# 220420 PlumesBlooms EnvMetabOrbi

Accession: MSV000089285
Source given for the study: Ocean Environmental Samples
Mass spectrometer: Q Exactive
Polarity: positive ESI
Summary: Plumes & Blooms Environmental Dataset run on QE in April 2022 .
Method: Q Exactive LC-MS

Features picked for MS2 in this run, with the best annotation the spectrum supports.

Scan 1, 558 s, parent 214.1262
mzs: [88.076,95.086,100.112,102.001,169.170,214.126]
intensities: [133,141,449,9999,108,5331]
assignment: [null,null,"C6H14N+","C3H4NOS+",null,"C11H20NOS+ (precursor)"]
Which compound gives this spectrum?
[M+H]+ of C11H19NOS: Octhilinone, CCCCCCCCn1sccc1=O. (p = 0.94).
Candidates for C11H19NOS [M+H]+, with the chance of each: Octhilinone, CCCCCCCCn1sccc1=O, p=0.94 | other, p=0.06

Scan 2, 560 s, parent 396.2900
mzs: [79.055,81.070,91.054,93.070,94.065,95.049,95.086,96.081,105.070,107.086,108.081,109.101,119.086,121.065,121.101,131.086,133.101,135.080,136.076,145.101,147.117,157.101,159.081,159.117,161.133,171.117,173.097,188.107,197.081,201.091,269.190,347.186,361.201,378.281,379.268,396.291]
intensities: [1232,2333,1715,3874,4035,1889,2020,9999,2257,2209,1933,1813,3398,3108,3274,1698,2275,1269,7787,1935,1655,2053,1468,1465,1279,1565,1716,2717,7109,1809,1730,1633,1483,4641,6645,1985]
assignment: ["C6H7+","C6H9+","C7H7+","C7H9+","C6H8N+","C6H7O+","C7H11+","C6H10N+","C8H9+","C8H11+","C7H10N+","C8H13+","C9H11+","C8H9O+","C9H13+","C10H11+","C10H13+","C9H11O+","C8H10NO+","C11H13+","C11H15+","C12H13+","C11H11O+","C12H15+","C12H17+","C13H15+","C12H13O+","C12H14NO+",null,"C13H13O2+","C19H25O+",null,null,null,null,"C26H38NO2+ (precursor)"]
Annotation?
Composition C26H38NO2+; not identified further. (p = 0.99)

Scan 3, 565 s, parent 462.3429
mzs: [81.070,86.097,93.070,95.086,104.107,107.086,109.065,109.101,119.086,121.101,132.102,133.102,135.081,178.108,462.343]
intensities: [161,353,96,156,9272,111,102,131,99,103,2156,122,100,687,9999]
assignment: [null,null,null,null,"C5H14NO+",null,null,null,null,null,"C6H14NO2+",null,null,"C7H16NO4+","C24H48NO7+ (precursor)"]
Which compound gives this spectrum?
Composition C24H48NO7+; not identified further. (p = 0.90)

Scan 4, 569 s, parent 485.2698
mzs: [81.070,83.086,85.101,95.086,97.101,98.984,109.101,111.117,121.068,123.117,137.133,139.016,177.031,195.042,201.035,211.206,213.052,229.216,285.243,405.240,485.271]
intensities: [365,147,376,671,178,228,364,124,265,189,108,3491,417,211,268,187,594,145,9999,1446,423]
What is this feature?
Not annotated.

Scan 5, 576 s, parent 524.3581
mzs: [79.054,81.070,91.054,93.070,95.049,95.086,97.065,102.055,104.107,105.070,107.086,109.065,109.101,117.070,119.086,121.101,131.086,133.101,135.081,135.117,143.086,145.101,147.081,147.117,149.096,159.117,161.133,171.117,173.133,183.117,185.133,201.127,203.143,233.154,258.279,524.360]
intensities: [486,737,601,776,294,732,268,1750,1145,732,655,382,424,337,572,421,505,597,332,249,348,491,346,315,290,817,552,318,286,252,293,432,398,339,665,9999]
assignment: ["C6H7+","C6H9+","C7H7+","C7H9+","C6H7O+","C7H11+","C6H9O+","C4H8NO2+","C5H14NO+","C8H9+","C8H11+","C7H9O+","C8H13+","C9H9+","C9H11+","C9H13+","C10H11+","C10H13+","C9H11O+","C10H15+","C11H11+","C11H13+","C10H11O+","C11H15+","C10H13O+","C12H15+","C12H17+","C13H15+","C13H17+","C14H15+","C14H17+","C14H17O+","C14H19O+","C15H21O2+","C16H36NO+","C29H50NO7+ (precursor)"]
What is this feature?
Tentative composition C29H50NO7+. (p = 0.80)

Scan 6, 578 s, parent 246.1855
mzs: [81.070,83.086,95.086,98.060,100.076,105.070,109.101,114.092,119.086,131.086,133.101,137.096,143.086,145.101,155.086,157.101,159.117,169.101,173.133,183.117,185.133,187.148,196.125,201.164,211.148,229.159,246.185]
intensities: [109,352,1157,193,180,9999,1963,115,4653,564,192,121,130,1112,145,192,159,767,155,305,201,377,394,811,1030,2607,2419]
assignment: [null,null,"C7H11+",null,null,"C8H9+","C8H13+",null,"C9H11+","C10H11+",null,null,null,"C11H13+",null,null,null,"C13H13+",null,null,null,null,null,"C15H21+","C16H19+","C16H21O+","C16H24NO+ (precursor)"]
What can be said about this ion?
Composition C16H24NO+; not identified further. (p = 1.00)

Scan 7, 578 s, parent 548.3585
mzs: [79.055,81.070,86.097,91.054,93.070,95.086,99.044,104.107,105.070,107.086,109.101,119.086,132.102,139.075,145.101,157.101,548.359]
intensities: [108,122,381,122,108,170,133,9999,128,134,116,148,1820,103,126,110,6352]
assignment: [null,null,null,null,null,null,null,"C5H14NO+",null,null,null,null,"C6H14NO2+",null,null,null,"C31H50NO7+ (precursor)"]
What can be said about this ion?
Precursor ion composition C31H50NO7+; no structure assigned.

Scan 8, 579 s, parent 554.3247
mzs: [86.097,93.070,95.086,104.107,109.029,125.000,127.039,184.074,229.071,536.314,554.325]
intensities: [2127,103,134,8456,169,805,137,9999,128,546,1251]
assignment: ["C5H12N+",null,null,"C5H14NO+",null,"C2H6O4P+",null,"C5H15NO4P+",null,"C29H47NO6P+","C29H49NO7P+ (precursor)"]
What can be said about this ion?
LPC 21:6, C29H48NO7P, [M+H]+; lysophosphatidylcholine by its class-specific fragments. Double-bond position and branching are not determined.

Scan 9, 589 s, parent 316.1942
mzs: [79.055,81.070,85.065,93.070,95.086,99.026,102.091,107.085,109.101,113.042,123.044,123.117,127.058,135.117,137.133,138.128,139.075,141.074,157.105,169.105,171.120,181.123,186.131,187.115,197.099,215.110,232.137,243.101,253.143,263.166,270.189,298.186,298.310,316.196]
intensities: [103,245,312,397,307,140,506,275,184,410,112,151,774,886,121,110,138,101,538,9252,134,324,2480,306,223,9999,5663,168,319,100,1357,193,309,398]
assignment: [null,null,null,null,null,null,"C5H12NO+",null,null,"C6H9S+",null,null,"C7H11S+","C10H15+",null,null,null,null,"C9H17S+","C10H17S+",null,null,"C10H20NS+",null,null,"C11H19O2S+","C11H22NO2S+",null,null,null,"C15H28NOS+",null,null,"C16H30NO3S+ (precursor)"]
Annotation?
C16H30NO3S+; most likely C16H29NO3S as [M+H]+. No structure assigned. (p = 0.94)

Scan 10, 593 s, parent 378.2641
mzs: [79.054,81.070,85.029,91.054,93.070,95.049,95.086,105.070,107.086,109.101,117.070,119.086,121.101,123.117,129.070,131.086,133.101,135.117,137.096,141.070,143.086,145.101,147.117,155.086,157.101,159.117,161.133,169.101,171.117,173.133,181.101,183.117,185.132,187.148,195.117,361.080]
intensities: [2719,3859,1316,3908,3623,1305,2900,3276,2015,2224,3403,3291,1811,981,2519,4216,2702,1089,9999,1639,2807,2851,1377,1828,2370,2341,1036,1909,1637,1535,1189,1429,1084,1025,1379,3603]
assignment: ["C6H7+","C6H9+","C4H5O2+","C7H7+","C7H9+","C6H7O+","C7H11+","C8H9+","C8H11+","C8H13+","C9H9+","C9H11+","C9H13+","C9H15+","C10H9+","C10H11+","C10H13+","C10H15+","C9H13O+","C11H9+","C11H11+","C11H13+","C11H15+","C12H11+","C12H13+","C12H15+","C12H17+","C13H13+","C13H15+","C13H17+","C14H13+","C14H15+","C14H17+","C14H19+","C15H15+",null]
Best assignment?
Composition C22H36NO4+; not identified further. (p = 1.00)

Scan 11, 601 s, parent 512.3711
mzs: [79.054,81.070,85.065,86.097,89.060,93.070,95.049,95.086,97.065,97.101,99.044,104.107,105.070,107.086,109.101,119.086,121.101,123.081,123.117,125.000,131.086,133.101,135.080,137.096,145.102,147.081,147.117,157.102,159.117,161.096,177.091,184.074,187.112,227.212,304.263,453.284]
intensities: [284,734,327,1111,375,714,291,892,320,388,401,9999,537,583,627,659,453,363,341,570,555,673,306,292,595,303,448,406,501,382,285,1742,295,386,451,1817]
assignment: [null,"C6H9+",null,"C5H12N+",null,"C7H9+",null,"C7H11+",null,null,"C5H7O2+","C5H14NO+","C8H9+","C8H11+","C8H13+","C9H11+","C9H13+",null,null,"C2H6O4P+","C10H11+","C10H13+",null,null,"C11H13+",null,"C11H15+","C12H13+","C12H15+",null,null,"C5H15NO4P+",null,null,null,null]
What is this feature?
C25H55NO7P+; most likely C25H54NO7P as [M+H]+. No structure assigned. (p = 0.91).
Candidates for C25H54NO7P [M+H]+, with the chance of each: 1-O-(2-methoxyhexadecyl)-glycerol-3-phosphocholine, CCCCCCCCCCCCCCC(COCC(O)COP(=O)([O-])OCC[N+](C)(C)C)OC, p=0.23 | other, p=0.77

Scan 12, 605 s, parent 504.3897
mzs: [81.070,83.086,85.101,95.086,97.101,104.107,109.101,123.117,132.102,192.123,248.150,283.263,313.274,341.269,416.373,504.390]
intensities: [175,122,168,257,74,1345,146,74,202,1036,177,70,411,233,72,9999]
assignment: ["C6H9+","C6H11+","C6H13+","C7H11+","C7H13+",null,"C8H13+","C9H15+",null,"C8H18NO4+","C11H22NO5+","C18H35O2+","C19H37O3+","C20H37O4+","C24H50NO4+","C27H54NO7+ (precursor)"]
Best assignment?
Level 4: C27H54NO7+.

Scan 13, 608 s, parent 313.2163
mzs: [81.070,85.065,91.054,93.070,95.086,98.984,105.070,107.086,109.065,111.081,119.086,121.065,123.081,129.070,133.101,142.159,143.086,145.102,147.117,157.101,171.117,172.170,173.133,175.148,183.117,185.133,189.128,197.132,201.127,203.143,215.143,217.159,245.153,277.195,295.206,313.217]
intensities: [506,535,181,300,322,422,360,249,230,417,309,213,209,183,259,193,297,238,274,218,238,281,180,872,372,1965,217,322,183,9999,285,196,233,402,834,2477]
assignment: ["C6H9+","C5H9O+",null,null,null,null,null,null,null,"C7H11O+",null,null,null,null,null,null,null,null,null,null,null,null,null,"C13H19+",null,"C14H17+",null,null,null,"C14H19O+",null,null,null,"C21H25+","C21H27O+","C21H29O2+ (precursor)"]
Which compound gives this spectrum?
Composition C21H29O2+; not identified further. (p = 0.99)

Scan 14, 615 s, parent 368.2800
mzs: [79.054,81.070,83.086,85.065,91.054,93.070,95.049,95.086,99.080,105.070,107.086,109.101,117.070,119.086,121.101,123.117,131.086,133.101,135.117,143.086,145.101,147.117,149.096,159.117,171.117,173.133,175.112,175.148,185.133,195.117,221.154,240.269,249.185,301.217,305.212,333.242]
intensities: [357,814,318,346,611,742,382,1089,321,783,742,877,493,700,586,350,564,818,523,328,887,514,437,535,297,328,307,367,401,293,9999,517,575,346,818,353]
assignment: [null,"C6H9+",null,null,"C7H7+","C7H9+",null,"C7H11+",null,"C8H9+","C8H11+","C8H13+","C9H9+","C9H11+","C9H13+",null,"C10H11+","C10H13+","C10H15+",null,"C11H13+","C11H15+","C10H13O+","C12H15+",null,null,null,null,"C14H17+",null,"C14H21O2+","C16H34N+","C16H25O2+",null,"C19H29O3+",null]
Identity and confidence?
Composition C21H38NO4+; not identified further. (p = 1.00)

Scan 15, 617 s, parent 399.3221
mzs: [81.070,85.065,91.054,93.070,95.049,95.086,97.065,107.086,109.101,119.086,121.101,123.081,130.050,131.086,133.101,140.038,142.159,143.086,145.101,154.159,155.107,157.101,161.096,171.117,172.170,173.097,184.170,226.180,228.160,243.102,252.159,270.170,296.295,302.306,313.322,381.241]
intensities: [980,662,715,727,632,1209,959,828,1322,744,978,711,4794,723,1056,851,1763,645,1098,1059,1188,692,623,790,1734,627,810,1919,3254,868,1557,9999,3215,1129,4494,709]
assignment: ["C6H9+","C5H9O+","C7H7+","C7H9+","C6H7O+","C7H11+","C6H9O+","C8H11+","C8H13+","C9H11+","C9H13+","C8H11O+","C5H8NO3+","C10H11+","C10H13+",null,"C9H20N+","C11H11+","C11H13+","C10H20N+","C9H15O2+","C12H13+","C11H13O+","C13H15+","C10H22NO+","C12H13O+","C11H22NO+","C13H24NO2+","C12H22NO3+",null,null,"C14H24NO4+","C19H38NO+","C18H40NO2+","C19H41N2O+",null]
What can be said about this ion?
C22H43N2O4+; most likely C22H42N2O4 as [M+H]+. No structure assigned. (p = 0.95)

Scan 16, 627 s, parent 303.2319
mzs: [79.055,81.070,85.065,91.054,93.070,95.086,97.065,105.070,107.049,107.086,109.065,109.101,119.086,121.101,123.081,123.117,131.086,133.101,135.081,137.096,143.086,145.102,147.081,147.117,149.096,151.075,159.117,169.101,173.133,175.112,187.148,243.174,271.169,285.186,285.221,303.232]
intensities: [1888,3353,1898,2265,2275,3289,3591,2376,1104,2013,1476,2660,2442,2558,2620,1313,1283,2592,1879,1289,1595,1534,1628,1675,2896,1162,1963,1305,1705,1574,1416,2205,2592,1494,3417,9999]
assignment: ["C6H7+","C6H9+","C5H9O+","C7H7+","C7H9+","C7H11+","C6H9O+","C8H9+","C7H7O+","C8H11+","C7H9O+","C8H13+","C9H11+","C9H13+","C8H11O+","C9H15+","C10H11+","C10H13+","C9H11O+","C9H13O+","C11H11+","C11H13+","C10H11O+","C11H15+","C10H13O+","C9H11O2+","C12H15+",null,"C13H17+","C12H15O+","C14H19+","C17H23O+",null,null,"C20H29O+","C20H31O2+ (precursor)"]
Identity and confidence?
Composition C20H31O2+; not identified further. (p = 1.00)

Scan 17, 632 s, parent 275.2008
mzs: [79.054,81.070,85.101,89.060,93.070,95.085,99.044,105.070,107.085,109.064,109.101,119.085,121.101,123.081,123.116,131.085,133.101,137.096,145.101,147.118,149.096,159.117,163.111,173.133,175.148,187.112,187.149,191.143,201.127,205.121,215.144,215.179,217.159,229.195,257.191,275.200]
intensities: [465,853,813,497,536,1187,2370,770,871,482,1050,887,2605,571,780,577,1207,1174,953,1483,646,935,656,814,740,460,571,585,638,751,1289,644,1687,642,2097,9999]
assignment: ["C6H7+","C6H9+","C6H13+",null,"C7H9+","C7H11+","C5H7O2+","C8H9+","C8H11+","C7H9O+","C8H13+","C9H11+","C9H13+","C8H11O+","C9H15+","C10H11+","C10H13+","C9H13O+","C11H13+","C11H15+","C10H13O+","C12H15+","C11H15O+","C13H17+","C13H19+","C13H15O+","C14H19+","C13H19O+","C14H17O+",null,"C15H19O+","C16H23+","C15H21O+","C17H25+","C18H25O+","C18H27O2+ (precursor)"]
Best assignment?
Composition C18H27O2+; not identified further. (p = 1.00)

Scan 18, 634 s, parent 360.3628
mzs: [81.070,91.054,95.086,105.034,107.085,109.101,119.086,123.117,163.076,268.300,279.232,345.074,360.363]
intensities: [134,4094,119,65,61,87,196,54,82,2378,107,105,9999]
assignment: [null,"C7H7+",null,null,null,null,"C9H11+",null,null,"C18H38N+",null,null,"C25H46N+ (precursor)"]
Which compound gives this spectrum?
Composition C25H46N+; not identified further. Class: Benzene and substituted derivatives. (p = 1.00)
